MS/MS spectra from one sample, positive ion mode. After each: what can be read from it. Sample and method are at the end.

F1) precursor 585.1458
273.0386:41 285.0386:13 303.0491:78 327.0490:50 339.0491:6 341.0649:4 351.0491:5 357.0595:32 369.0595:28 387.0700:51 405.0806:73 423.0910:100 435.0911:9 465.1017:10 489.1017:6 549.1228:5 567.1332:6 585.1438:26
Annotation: The ion is C25H29O16+. Class: Benzopyrans. Retention 1.9 min.
Peaks:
585.1438: precursor
567.1332: C25H27O15+ loss of H2O
549.1228: C25H25O14+ loss of 2 H2O
489.1017: C23H21O12+ loss of C2H8O4
465.1017: C21H21O12+
435.0911: C20H19O11+
423.0910: C19H19O11+
405.0806: C19H17O10+
387.0700: C19H15O9+
357.0595: C18H13O8+
341.0649: C18H13O7+
327.0490: C17H11O7+
303.0491: C15H11O7+
285.0386: C15H9O6+
273.0386: C14H9O6+

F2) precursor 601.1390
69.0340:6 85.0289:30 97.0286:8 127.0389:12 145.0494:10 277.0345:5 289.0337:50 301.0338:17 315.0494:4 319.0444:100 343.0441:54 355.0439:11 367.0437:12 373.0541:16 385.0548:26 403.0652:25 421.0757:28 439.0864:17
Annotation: Ion C25H29O17+, likely [M+H]+ of C25H28O17; structure open. Class: Benzopyrans. Retention 2.0 min.
Peaks:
439.0864: C19H19O12+
421.0757: C19H17O11+
403.0652: C19H15O10+
373.0541: C18H13O9+
343.0441: C17H11O8+
319.0444: C15H11O8+
301.0338: C15H9O7+
289.0337: C14H9O7+
277.0345: C13H9O7+
145.0494: C6H9O4+
127.0389: C6H7O3+
97.0286: C5H5O2+
85.0289: C4H5O2+
69.0340: C4H5O+

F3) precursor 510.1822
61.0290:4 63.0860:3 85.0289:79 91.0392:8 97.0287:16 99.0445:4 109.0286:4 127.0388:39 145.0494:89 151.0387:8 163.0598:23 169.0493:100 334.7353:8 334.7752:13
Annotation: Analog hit: Orcinol gentiobioside | Cc1cc(O)cc(OC2OC(COC3OC(CO)C(O)C(O)C3O)C(O)C(O)C2O)c1 | [M+NH4]+ | delta +43.9898 | +CO2. So [M+NH4]+ of C20H28O14. Reads as a carboxyl group added. Treat the relationship as a lead only. Retention 2.8 min.
Peaks:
169.0493: C8H9O4+
163.0598: C6H11O5+
151.0387: C8H7O3+
145.0494: C6H9O4+
127.0388: C6H7O3+
109.0286: C6H5O2+
97.0287: C5H5O2+
85.0289: C4H5O2+
61.0290: C2H5O2+

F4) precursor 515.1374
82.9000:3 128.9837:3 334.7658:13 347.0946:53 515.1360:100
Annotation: The ion is C20H28NaO14+. Retention 2.9 min.
Peaks:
515.1360: precursor
347.0946: C12H20NaO10+

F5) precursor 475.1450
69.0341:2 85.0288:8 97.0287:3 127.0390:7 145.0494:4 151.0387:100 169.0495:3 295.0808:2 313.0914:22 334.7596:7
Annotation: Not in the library, but it fragments like Linocinamarin (O=c1c(OC2OC(CO)C(O)C(O)C2O)c(-c2ccc(O)cc2)oc2c(OC3OC(CO)C(O)C(O)C3O)c(O)cc(O)c12) offset by -152.0110 = -C7H4O4. So [M+H]+ of C20H26O13. The formula is firmer than the structure. Retention 2.9 min.
Peaks:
313.0914: C14H17O8+
151.0387: C8H7O3+
145.0494: C6H9O4+
127.0390: C6H7O3+
97.0287: C5H5O2+
85.0288: C4H5O2+
69.0341: C4H5O+

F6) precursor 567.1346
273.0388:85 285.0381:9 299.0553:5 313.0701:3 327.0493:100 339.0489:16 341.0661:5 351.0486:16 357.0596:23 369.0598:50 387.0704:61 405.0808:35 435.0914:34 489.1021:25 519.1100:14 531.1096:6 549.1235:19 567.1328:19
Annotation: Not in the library, but it fragments like Neomangiferin (O=c1c2cc(OC3OC(CO)C(O)C(O)C3O)c(O)cc2oc2cc(O)c(C3OC(CO)C(O)C(O)C3O)c(O)c12) offset by -18.0106 = -H2O. That gives C25H27O15+. Likely change: water lost: an anhydro form, or an in-source dehydration ion of the same compound. The formula is firmer than the structure. Retention 3.3 min.
Peaks:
567.1328: precursor
549.1235: C25H25O14+ loss of H2O
489.1021: C23H21O12+ loss of C2H6O3
435.0914: C20H19O11+
405.0808: C19H17O10+
387.0704: C19H15O9+
369.0598: C19H13O8+
357.0596: C18H13O8+
341.0661: C18H13O7+
339.0489: C18H11O7+
327.0493: C17H11O7+
313.0701: C17H13O6+
299.0553: C16H11O6+
273.0388: C14H9O6+

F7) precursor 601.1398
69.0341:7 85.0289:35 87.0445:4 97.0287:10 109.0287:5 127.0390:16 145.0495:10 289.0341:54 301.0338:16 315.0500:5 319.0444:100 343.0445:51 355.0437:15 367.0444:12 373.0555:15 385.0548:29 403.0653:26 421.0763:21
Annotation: Ion C25H29O17+, likely [M+H]+ of C25H28O17; structure open. Class: Benzopyrans. Retention 3.5 min.
Peaks:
421.0763: C19H17O11+
403.0653: C19H15O10+
373.0555: C18H13O9+
343.0445: C17H11O8+
319.0444: C15H11O8+
315.0500: C16H11O7+
301.0338: C15H9O7+
289.0341: C14H9O7+
145.0495: C6H9O4+
127.0390: C6H7O3+
109.0287: C6H5O2+
97.0287: C5H5O2+
85.0289: C4H5O2+
69.0341: C4H5O+

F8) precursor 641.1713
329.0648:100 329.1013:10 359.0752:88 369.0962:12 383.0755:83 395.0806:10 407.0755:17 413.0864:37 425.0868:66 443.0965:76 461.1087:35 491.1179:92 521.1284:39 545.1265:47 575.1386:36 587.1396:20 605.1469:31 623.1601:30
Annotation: Ion C28H33O17+, likely [M+H]+ of C28H32O17; structure open. Retention 3.5 min.
Peaks:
623.1601: C28H31O16+ loss of H2O
587.1396: C28H27O14+ loss of 3 H2O
575.1386: C27H27O14+ loss of CH6O3
521.1284: C24H25O13+
491.1179: C23H23O12+
461.1087: C22H21O11+
443.0965: C22H19O10+
413.0864: C21H17O9+
395.0806: C14H19O13+
383.0755: C20H15O8+
369.0962: C20H17O7+
359.0752: C18H15O8+
329.1013: C18H17O6+
329.0648: C17H13O7+

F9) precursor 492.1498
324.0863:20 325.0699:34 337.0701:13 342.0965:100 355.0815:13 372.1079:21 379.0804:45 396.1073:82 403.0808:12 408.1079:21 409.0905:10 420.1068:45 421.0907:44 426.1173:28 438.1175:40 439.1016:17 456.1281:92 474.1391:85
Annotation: The ion is C23H26NO11+. Retention 3.6 min.
Peaks:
474.1391: C23H24NO10+ loss of H2O
456.1281: C23H22NO9+ loss of 2 H2O
439.1016: C23H19O9+ loss of 2 H2O + NH3
438.1175: C23H20NO8+ loss of 3 H2O
426.1173: C22H20NO8+ loss of CH6O3
421.0907: C23H17O8+ loss of H9NO3
420.1068: C23H18NO7+ loss of H8O4
409.0905: C22H17O8+ loss of CH9NO3
408.1079: C22H18NO7+ loss of CH8O4
403.0808: C23H15O7+ loss of H11NO4
396.1073: C21H18NO7+ loss of C2H8O4
379.0804: C21H15O7+
372.1079: C19H18NO7+
355.0815: C19H15O7+
342.0965: C18H16NO6+
325.0699: C18H13O6+
324.0863: C18H14NO5+

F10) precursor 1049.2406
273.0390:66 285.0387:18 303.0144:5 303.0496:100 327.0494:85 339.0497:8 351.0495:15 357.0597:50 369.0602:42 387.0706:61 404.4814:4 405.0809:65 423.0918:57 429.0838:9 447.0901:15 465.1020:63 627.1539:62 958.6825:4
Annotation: The ion is C46H49O28+. Retention 3.7 min.
Peaks:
627.1539: C27H31O17+
465.1020: C21H21O12+
429.0838: C21H17O10+
423.0918: C19H19O11+
405.0809: C19H17O10+
387.0706: C19H15O9+
369.0602: C19H13O8+
357.0597: C18H13O8+
351.0495: C19H11O7+
339.0497: C18H11O7+
327.0494: C17H11O7+
303.0496: C15H11O7+
285.0387: C15H9O6+
273.0390: C14H9O6+

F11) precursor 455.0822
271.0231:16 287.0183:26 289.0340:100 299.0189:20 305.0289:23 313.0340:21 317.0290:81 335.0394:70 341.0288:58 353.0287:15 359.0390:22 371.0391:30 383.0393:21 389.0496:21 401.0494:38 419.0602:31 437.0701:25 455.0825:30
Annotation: Ion C19H19O13+, likely [M+H]+ of C19H18O13; structure open. Retention 3.9 min.
Peaks:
455.0825: precursor
437.0701: C19H17O12+ loss of H2O
419.0602: C19H15O11+ loss of 2 H2O
401.0494: C19H13O10+ loss of 3 H2O
389.0496: C18H13O10+ loss of CH6O3
383.0393: C19H11O9+ loss of H8O4
371.0391: C18H11O9+ loss of CH8O4
359.0390: C17H11O9+ loss of C2H8O4
341.0288: C17H9O8+
335.0394: C15H11O9+
317.0290: C15H9O8+
313.0340: C16H9O7+
305.0289: C14H9O8+
289.0340: C14H9O7+

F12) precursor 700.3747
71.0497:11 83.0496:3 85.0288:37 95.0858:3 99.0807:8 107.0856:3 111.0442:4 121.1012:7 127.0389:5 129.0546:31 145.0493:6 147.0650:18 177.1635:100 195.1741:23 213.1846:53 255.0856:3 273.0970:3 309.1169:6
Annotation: Ion C31H58NO16+, likely [M+NH4]+ of C31H54O16; structure open. Retention 3.9 min.
Peaks:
309.1169: C12H21O9+
213.1846: C13H25O2+
195.1741: C13H23O+
177.1635: C13H21+
147.0650: C6H11O4+
145.0493: C6H9O4+
129.0546: C6H9O3+
127.0389: C6H7O3+
121.1012: C9H13+
99.0807: C6H11O+
85.0288: C4H5O2+
71.0497: C4H7O+

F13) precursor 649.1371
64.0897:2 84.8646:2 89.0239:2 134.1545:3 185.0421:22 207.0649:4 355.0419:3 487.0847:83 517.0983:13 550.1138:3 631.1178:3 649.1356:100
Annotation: Quercetin-3,4'-O-di-beta-glucoside, O=c1c(OC2OC(CO)C(O)C(O)C2O)c(-c2ccc(OC3OC(CO)C(O)C(O)C3O)c(O)c2)oc2cc(O)cc(O)c12 or a close isomer (C27H30O17, [M+Na]+). Class: Flavonoids. Retention 4.0 min.
Peaks:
649.1356: precursor
487.0847: C21H20NaO12+
207.0649: C11H11O4+
185.0421: C6H10NaO5+

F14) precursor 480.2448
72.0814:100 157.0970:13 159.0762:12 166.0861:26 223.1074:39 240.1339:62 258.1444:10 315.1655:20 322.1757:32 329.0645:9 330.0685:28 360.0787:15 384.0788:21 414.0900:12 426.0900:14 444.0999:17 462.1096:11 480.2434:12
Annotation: Ion C22H34N5O7+, likely [M+H]+ of C22H33N5O7; structure open. Class: Polypeptides. Retention 4.0 min.
Peaks:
480.2434: precursor
322.1757: C16H24N3O4+
315.1655: C13H23N4O5+
258.1444: C11H20N3O4+
240.1339: C11H18N3O3+
223.1074: C11H15N2O3+
166.0861: C9H12NO2+
159.0762: C6H11N2O3+
157.0970: C7H13N2O2+
72.0814: C4H10N+
Ranked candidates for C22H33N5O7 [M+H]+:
CC(N)C(=O)NC(CO)C(=O)NC(C(=O)NCC(=O)NC(Cc1ccccc1)C(=O)O)C(C)C (in silico), p=13%
none of these, p=87%

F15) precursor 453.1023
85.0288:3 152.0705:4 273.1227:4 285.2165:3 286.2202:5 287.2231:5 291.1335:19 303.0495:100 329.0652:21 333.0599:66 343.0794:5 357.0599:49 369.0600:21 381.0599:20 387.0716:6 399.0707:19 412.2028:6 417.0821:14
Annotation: Ion C20H21O12+, likely [M+H]+ of C20H20O12; structure open. Retention 4.0 min.
Peaks:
417.0821: C20H17O10+ loss of 2 H2O
399.0707: C20H15O9+ loss of 3 H2O
387.0716: C19H15O9+ loss of CH6O3
381.0599: C20H13O8+ loss of H8O4
369.0600: C19H13O8+ loss of CH8O4
357.0599: C18H13O8+ loss of C2H8O4
333.0599: C16H13O8+
329.0652: C17H13O7+
303.0495: C15H11O7+
Ranked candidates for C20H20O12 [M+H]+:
COc1cc2c(=O)c3c(O)c(C4OC(CO)C(O)C(O)C4O)c(O)cc3oc2c(O)c1O (in silico), p=9%
COc1cc2c(=O)c3c(O)c(C4OC(CO)C(O)C(O)C4O)c(O)c(O)c3oc2cc1O (in silico), p=5%
none of these, p=86%

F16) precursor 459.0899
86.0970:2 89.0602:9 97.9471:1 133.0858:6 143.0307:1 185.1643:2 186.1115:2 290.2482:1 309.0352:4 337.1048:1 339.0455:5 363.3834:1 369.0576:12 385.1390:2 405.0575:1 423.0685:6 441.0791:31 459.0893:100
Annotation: [M+Na]+ of C20H20O11. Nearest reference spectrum Irisxanthone, Oc1cc2oc3c(OC)c(O)ccc3c(=O)c2c(O)c1C1OC(CO)C(O)C(O)C1O; the fit is partial, so an isomer is as likely. Class: Organoheterocyclic compounds > Benzopyrans. Retention 4.0 min.
Peaks:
459.0893: precursor
441.0791: C20H18NaO10+ loss of H2O
369.0576: C17H14NaO8+ loss of C3H6O3
143.0307: C4H8NaO4+
133.0858: C6H13O3+
89.0602: C4H9O2+

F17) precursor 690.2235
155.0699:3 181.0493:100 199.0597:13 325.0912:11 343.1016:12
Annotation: Ion C29H40NO18+, likely [M+NH4]+ of C29H36O18; structure open. Class: Tannins. Retention 4.0 min.
Peaks:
343.1016: C15H19O9+
325.0912: C15H17O8+
199.0597: C9H11O5+
181.0493: C9H9O4+

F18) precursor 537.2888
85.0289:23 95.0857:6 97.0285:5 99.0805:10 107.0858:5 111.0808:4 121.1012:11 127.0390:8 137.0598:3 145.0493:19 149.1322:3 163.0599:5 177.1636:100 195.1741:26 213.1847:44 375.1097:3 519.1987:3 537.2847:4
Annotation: The ion is C25H45O12+. Retention 4.2 min.
Peaks:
537.2847: precursor
213.1847: C13H25O2+
195.1741: C13H23O+
177.1636: C13H21+
163.0599: C6H11O5+
145.0493: C6H9O4+
127.0390: C6H7O3+
121.1012: C9H13+
107.0858: C8H11+
99.0805: C6H11O+
97.0285: C5H5O2+
95.0857: C7H11+
85.0289: C4H5O2+

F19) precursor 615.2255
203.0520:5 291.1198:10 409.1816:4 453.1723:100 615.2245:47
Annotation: Ion C26H40NaO15+, likely [M+Na]+ of C26H40O15; structure open. Retention 4.2 min.
Peaks:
615.2245: precursor
453.1723: C20H30NaO10+
409.1816: C19H30NaO8+
291.1198: C14H20NaO5+
203.0520: C6H12NaO6+

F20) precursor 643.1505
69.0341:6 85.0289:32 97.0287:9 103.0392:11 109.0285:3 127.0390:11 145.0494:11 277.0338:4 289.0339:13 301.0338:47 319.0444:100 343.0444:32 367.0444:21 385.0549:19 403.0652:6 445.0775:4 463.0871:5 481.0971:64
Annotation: Ion C27H31O18+, likely [M+H]+ of C27H30O18; structure open. Retention 4.2 min.
Peaks:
481.0971: C21H21O13+
463.0871: C21H19O12+
445.0775: C21H17O11+
403.0652: C19H15O10+
385.0549: C19H13O9+
343.0444: C17H11O8+
319.0444: C15H11O8+
301.0338: C15H9O7+
289.0339: C14H9O7+
145.0494: C6H9O4+
127.0390: C6H7O3+
103.0392: C4H7O3+
97.0287: C5H5O2+
85.0289: C4H5O2+
69.0341: C4H5O+

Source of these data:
Organism or sample type: Iris germanica
MS platform: Orbitrap Fusion
Study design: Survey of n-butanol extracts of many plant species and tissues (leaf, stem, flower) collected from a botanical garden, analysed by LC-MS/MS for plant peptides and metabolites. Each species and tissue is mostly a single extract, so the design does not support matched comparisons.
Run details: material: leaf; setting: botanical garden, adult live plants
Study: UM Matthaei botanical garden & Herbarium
